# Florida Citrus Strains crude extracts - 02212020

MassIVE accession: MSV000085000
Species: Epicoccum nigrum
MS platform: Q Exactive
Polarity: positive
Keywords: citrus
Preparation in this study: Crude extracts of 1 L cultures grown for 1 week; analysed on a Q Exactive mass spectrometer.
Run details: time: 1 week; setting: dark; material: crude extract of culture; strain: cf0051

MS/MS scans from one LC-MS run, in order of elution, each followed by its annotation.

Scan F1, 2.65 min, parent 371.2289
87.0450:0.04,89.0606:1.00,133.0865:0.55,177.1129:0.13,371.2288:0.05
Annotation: The ion is C16H35O9+. Likely class: Organooxygen compounds.
Peak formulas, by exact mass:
- 89.0606 C4H9O2+
- 133.0865 C6H13O3+
- 177.1129 C8H17O4+
- 371.2288 C16H35O9+ (precursor)

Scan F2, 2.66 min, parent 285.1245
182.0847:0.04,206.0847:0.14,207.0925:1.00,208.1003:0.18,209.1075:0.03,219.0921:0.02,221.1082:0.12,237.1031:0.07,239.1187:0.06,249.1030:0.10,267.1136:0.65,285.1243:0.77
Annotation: Likely formula C16H16N2O3 ([M+H]+, ion C16H17N2O3+).
Possible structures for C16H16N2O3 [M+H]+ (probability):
- 5-(9H-pyrido[3,4-b]indol-1-yl)pent-4-ene-1,2,3-triol, OCC(O)C(O)C=Cc1nccc2c1[nH]c1ccccc12, p=0.49
- Fusarindole D, O=C(CCC(O)CO)c1nccc2c1[nH]c1ccccc12, p=0.07
- Fusarindole E, O=C(c1nccc2c1[nH]c1ccccc12)C(O)CCCO, p=0.05
- 4-benzo[g]quinoxalin-3-ylbutane-1,1,2-triol, OC(O)C(O)CCc1cnc2cc3ccccc3cc2n1, p=0.04
- none of these, p=0.35
Peak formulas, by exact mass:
- 206.0847 C14H10N2+•
- 207.0925 C14H11N2+ (loss of C2H6O3)
- 208.1003 C14H12N2+•
- 221.1082 C15H13N2+ (loss of CH2O2 + H2O)
- 237.1031 C15H13N2O+ (loss of CH4O2)
- 239.1187 C15H15N2O+ (loss of CH2O2)
- 249.1030 C16H13N2O+ (loss of 2 H2O)
- 267.1136 C16H15N2O2+ (loss of H2O)
- 285.1243 C16H17N2O3+ (precursor)

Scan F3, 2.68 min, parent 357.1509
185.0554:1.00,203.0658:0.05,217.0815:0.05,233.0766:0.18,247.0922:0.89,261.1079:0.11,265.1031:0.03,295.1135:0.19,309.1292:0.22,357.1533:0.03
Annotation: No confident match or formula.

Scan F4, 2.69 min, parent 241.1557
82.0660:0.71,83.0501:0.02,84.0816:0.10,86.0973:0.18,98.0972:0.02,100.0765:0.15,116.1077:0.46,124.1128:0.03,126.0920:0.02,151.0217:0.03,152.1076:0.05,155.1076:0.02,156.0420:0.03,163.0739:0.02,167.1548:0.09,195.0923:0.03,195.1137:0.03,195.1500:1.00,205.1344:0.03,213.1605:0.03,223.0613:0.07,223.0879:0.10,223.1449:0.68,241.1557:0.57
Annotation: The ion is C12H21N2O3+. Likely class: Carboxylic acids and derivatives.
Peak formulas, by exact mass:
- 82.0660 C5H8N+
- 84.0816 C5H10N+
- 86.0973 C5H12N+
- 100.0765 C5H10NO+
- 116.1077 C6H14NO+
- 152.1076 C9H14NO+ (loss of C3H7NO2)
- 167.1548 C10H19N2+ (loss of C2H2O3)
- 195.1500 C11H19N2O+ (loss of CH2O2)
- 223.1449 C12H19N2O2+ (loss of H2O)
- 241.1557 C12H21N2O3+ (precursor)

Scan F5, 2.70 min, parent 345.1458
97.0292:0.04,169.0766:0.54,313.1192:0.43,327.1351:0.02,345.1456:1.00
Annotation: Likely formula C18H20N2O5 ([M+H]+, ion C18H21N2O5+).
Peak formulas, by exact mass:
- 97.0292 C5H5O2+
- 169.0766 C11H9N2+
- 313.1192 C17H17N2O4+ (loss of CH4O)
- 345.1456 C18H21N2O5+ (precursor)

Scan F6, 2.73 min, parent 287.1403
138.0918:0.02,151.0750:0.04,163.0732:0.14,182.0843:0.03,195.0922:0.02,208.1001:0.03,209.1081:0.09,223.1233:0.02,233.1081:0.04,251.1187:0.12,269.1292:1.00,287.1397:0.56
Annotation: Likely formula C16H18N2O3 ([M+H]+, ion C16H19N2O3+). Likely class: Harmala alkaloids.
Possible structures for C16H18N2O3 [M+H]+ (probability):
- OCC(O)C(O)CCc1nccc2c1[nH]c1ccccc12 (in silico), p=0.11
- none of these, p=0.89
Peak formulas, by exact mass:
- 209.1081 C14H13N2+ (loss of C2H6O3)
- 251.1187 C16H15N2O+ (loss of 2 H2O)
- 269.1292 C16H17N2O2+ (loss of H2O)
- 287.1397 C16H19N2O3+ (precursor)

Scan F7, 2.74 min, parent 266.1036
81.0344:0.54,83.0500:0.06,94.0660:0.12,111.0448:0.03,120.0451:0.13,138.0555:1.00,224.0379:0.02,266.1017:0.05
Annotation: Ion formula probably C13H16NO5+.
Peak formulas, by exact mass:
- 81.0344 C5H5O+
- 83.0500 C5H7O+
- 94.0660 C6H8N+
- 120.0451 C7H6NO+
- 138.0555 C7H8NO2+
- 266.1017 C13H16NO5+ (precursor)

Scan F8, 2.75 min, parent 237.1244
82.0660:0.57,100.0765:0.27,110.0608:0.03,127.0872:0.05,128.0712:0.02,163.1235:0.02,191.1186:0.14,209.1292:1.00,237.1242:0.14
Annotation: The ion is C12H17N2O3+.
Peak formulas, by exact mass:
- 82.0660 C5H8N+
- 100.0765 C5H10NO+
- 127.0872 C6H11N2O+
- 191.1186 C11H15N2O+ (loss of CH2O2)
- 209.1292 C11H17N2O2+ (loss of CO)
- 237.1242 C12H17N2O3+ (precursor)

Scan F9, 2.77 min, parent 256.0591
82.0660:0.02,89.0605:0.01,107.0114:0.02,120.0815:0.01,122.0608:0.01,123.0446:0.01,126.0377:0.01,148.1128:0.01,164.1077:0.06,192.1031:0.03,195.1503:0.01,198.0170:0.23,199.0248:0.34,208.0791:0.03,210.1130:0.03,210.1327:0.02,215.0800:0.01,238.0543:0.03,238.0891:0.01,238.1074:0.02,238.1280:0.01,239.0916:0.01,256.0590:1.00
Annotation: Likely formula C12H11NO4 ([M+Na]+, ion C12H11NNaO4+).
Peak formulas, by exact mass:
- 82.0660 C5H8N+
- 107.0114 C4H4NaO2+
- 198.0170 C9H5NNaO3+ (loss of C3H6O)
- 199.0248 C9H6NNaO3+•
- 256.0590 C12H11NNaO4+ (precursor)

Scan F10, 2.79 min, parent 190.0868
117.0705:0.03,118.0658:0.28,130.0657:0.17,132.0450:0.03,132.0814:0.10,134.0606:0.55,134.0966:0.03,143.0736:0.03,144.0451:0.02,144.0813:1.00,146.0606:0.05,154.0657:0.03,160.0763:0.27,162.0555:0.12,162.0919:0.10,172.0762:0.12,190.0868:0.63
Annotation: The ion is C11H12NO2+.
Peak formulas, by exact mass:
- 118.0658 C8H8N+ (loss of C3H4O2)
- 130.0657 C9H8N+ (loss of C2H4O2)
- 132.0814 C9H10N+ (loss of C2H2O2)
- 134.0606 C8H8NO+ (loss of C3H4O)
- 144.0813 C10H10N+ (loss of CH2O2)
- 146.0606 C9H8NO+ (loss of C2H4O)
- 160.0763 C10H10NO+ (loss of CH2O)
- 162.0555 C9H8NO2+ (loss of C2H4)
- 162.0919 C10H12NO+ (loss of CO)
- 172.0762 C11H10NO+ (loss of H2O)
- 190.0868 C11H12NO2+ (precursor)

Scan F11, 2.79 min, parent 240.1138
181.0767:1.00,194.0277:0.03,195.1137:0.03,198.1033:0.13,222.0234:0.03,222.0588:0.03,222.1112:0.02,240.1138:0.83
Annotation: Likely formula C14H13N3O ([M+H]+, ion C14H14N3O+).
Possible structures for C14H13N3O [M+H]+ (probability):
- CC(=O)NCc1nccc2c1[nH]c1ccccc12 (in silico), p=0.10
- N-(4-quinoxalin-6-ylbut-3-ynyl)acetamide, CC(=O)NCCC#Cc1ccc2nccnc2c1, p=0.05
- N-(4-quinoxalin-2-ylbut-3-ynyl)acetamide, CC(=O)NCCC#Cc1cnc2ccccc2n1, p=0.04
- none of these, p=0.81
Peak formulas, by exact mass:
- 181.0767 C12H9N2+ (loss of C2H5NO)
- 198.1033 C12H12N3+ (loss of C2H2O)
- 240.1138 C14H14N3O+ (precursor)

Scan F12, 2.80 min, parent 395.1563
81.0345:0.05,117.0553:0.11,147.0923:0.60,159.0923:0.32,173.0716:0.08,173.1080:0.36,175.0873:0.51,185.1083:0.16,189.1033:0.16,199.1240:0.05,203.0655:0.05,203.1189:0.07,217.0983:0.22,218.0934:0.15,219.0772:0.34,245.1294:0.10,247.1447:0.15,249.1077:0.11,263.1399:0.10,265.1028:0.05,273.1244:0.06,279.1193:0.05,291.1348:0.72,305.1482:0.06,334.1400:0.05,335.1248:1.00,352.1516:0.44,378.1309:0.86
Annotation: Likely formula C17H22N4O7 ([M+H]+, ion C17H23N4O7+).
Possible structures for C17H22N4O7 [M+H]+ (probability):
- Cc1cc2nc(C(=O)NC(N)=O)c(=O)n(CC(O)C(O)C(O)CO)c2cc1C (in silico), p=0.11
- none of these, p=0.89
Peak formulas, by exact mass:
- 81.0345 C5H5O+
- 117.0553 C5H9O3+
- 147.0923 C9H11N2+
- 159.0923 C10H11N2+
- 173.0716 C10H9N2O+
- 173.1080 C11H13N2+
- 175.0873 C10H11N2O+
- 185.1083 C12H13N2+
- 189.1033 C11H13N2O+
- 199.1240 C13H15N2+
- 203.1189 C12H15N2O+
- 217.0983 C12H13N2O2+
- 218.0934 C11H12N3O2+
- 219.0772 C11H11N2O3+
- 245.1294 C14H17N2O2+
- 247.1447 C14H19N2O2+
- 263.1399 C14H19N2O3+
- 273.1244 C15H17N2O3+
- 279.1193 C10H19N2O7+
- 291.1348 C15H19N2O4+
- 335.1248 C16H19N2O6+ (loss of CH4N2O)
- 352.1516 C16H22N3O6+ (loss of HNCO)
- 378.1309 C17H20N3O7+ (loss of NH3)

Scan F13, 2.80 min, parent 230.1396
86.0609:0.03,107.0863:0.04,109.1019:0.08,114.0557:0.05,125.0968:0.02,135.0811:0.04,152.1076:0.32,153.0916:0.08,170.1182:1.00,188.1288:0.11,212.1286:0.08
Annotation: The ion is C11H20NO4+.
Peak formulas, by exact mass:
- 107.0863 C8H11+
- 109.1019 C8H13+
- 114.0557 C5H8NO2+
- 152.1076 C9H14NO+ (loss of C2H6O3)
- 153.0916 C9H13O2+ (loss of C2H7NO2)
- 170.1182 C9H16NO2+ (loss of C2H4O2)
- 188.1288 C9H18NO3+ (loss of C2H2O)
- 212.1286 C11H18NO3+ (loss of H2O)

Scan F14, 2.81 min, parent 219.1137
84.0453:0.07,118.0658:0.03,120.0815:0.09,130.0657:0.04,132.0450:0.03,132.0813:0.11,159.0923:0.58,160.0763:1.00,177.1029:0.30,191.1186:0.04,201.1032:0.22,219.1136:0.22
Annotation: The ion is C12H15N2O2+. Likely class: Indoles and derivatives.
Peak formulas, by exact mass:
- 84.0453 C4H6NO+
- 120.0815 C8H10N+ (loss of C4H5NO2)
- 132.0813 C9H10N+ (loss of C3H5NO2)
- 159.0923 C10H11N2+ (loss of C2H4O2)
- 160.0763 C10H10NO+ (loss of C2H5NO)
- 177.1029 C10H13N2O+ (loss of C2H2O)
- 201.1032 C12H13N2O+ (loss of H2O)
- 219.1136 C12H15N2O2+ (precursor)

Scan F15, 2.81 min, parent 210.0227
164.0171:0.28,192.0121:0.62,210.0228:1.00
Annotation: Likely formula C9H7NO3S ([M+H]+, ion C9H8NO3S+).
Peak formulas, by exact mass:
- 164.0171 C8H6NOS+ (loss of CH2O2)
- 192.0121 C9H6NO2S+ (loss of H2O)
- 210.0228 C9H8NO3S+ (precursor)

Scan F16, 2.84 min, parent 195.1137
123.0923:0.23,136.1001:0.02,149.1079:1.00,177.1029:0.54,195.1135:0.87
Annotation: The ion is C10H15N2O2+.
Possible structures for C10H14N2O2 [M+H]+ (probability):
- 3-ethyl-4-(1H-imidazol-5-ylmethyl)oxolan-2-one, CCC1C(=O)OCC1Cc1cnc[nH]1, p=0.11
- Laccarin, CC(O)=C1C(O)=NC2C1=NCCC2C, p=0.07
- 3-(4,5,6,7-tetrahydro-1H-benzimidazol-2-yl)propanoic acid, O=C(O)CCc1nc2c([nH]1)CCCC2, p=0.04
- none of these, p=0.78
Peak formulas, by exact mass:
- 123.0923 C7H11N2+ (loss of C3H4O2)
- 149.1079 C9H13N2+ (loss of CH2O2)
- 177.1029 C10H13N2O+ (loss of H2O)
- 195.1135 C10H15N2O2+ (precursor)

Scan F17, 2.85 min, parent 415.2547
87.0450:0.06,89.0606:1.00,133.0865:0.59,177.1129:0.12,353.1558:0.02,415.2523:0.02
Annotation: Level 3: C18H38O10 | [M+H]+ | Nonaethylene glycol or isomer | C(O)COCCOCCOCCOCCOCCOCCOCCOCCO. Belongs to Organic oxygen compounds > Organooxygen compounds.
Peak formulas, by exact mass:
- 87.0450 C4H7O2+
- 89.0606 C4H9O2+
- 133.0865 C6H13O3+
- 177.1129 C8H17O4+
- 415.2523 C18H39O10+ (precursor)

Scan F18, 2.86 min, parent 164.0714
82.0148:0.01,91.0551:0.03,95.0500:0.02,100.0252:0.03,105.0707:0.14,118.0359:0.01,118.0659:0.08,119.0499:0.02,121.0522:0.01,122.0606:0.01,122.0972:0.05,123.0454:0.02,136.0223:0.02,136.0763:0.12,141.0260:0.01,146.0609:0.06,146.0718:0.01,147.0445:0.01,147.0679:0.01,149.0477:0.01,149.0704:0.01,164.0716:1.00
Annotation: Likely formula C9H9NO2 ([M+H]+, ion C9H10NO2+).
Peak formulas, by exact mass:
- 91.0551 C7H7+ (loss of C2H3NO2)
- 95.0500 C6H7O+ (loss of C3H3NO)
- 105.0707 C8H9+ (loss of CHNO2)
- 118.0659 C8H8N+ (loss of CH2O2)
- 119.0499 C8H7O+ (loss of CH3NO)
- 122.0606 C7H8NO+ (loss of C2H2O)
- 123.0454 C7H7O2+ (loss of C2H3N)
- 136.0763 C8H10NO+ (loss of CO)
- 146.0609 C9H8NO+ (loss of H2O)
- 147.0445 C9H7O2+ (loss of NH3)
- 164.0716 C9H10NO2+ (precursor)

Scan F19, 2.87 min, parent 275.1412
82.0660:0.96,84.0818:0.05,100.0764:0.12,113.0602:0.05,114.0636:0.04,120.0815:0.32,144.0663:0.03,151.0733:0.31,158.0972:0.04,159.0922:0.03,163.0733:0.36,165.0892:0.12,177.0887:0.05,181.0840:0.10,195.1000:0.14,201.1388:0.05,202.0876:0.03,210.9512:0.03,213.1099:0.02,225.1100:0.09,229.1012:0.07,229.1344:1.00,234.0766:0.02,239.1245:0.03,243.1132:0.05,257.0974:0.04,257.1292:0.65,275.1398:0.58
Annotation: Likely formula C15H18N2O3 ([M+H]+, ion C15H19N2O3+). Likely class: Carboxylic acids and derivatives.
Peak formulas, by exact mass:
- 82.0660 C5H8N+
- 84.0818 C5H10N+
- 100.0764 C5H10NO+
- 113.0602 C6H9O2+
- 120.0815 C8H10N+
- 201.1388 C13H17N2+ (loss of C2H2O3)
- 229.1344 C14H17N2O+ (loss of CH2O2)
- 243.1132 C14H15N2O2+ (loss of CH4O)
- 257.1292 C15H17N2O2+ (loss of H2O)
- 275.1398 C15H19N2O3+ (precursor)

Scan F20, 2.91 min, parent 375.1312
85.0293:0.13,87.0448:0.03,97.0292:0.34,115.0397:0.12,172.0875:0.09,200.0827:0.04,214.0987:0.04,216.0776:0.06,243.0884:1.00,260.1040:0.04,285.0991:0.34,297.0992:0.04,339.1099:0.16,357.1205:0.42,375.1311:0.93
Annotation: Likely formula C17H18N4O6 ([M+H]+, ion C17H19N4O6+). Likely class: Pteridines and derivatives.
Possible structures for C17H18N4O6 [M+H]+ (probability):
- Cc1cc2nc3c(=O)[nH]c(=O)nc-3n(CC(O)C(O)C(=O)CO)c2cc1C, p=0.30
- Cc1cc2nc3c(=O)[nH]c(=O)nc-3n(CC3OC(O)C(O)C3O)c2cc1C, p=0.12
- none of these, p=0.58
Peak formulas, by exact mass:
- 85.0293 C4H5O2+
- 97.0292 C5H5O2+
- 115.0397 C5H7O3+
- 172.0875 C10H10N3+
- 216.0776 C11H10N3O2+
- 243.0884 C12H11N4O2+
- 260.1040 C13H14N3O3+
- 285.0991 C14H13N4O3+ (loss of C3H6O3)
- 339.1099 C17H15N4O4+ (loss of 2 H2O)
- 357.1205 C17H17N4O5+ (loss of H2O)
- 375.1311 C17H19N4O6+ (precursor)

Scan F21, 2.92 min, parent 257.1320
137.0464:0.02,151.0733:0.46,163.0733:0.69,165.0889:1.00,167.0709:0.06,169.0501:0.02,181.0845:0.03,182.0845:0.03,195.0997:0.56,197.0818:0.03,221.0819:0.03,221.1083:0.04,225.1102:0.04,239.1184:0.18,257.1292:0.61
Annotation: Unknown.

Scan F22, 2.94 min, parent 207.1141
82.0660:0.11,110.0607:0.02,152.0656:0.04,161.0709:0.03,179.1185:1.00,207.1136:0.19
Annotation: The ion is C11H15N2O2+. Possibly formed in the source.
Peak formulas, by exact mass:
- 82.0660 C5H8N+
- 179.1185 C10H15N2O+ (loss of CO)
- 207.1136 C11H15N2O2+ (precursor)
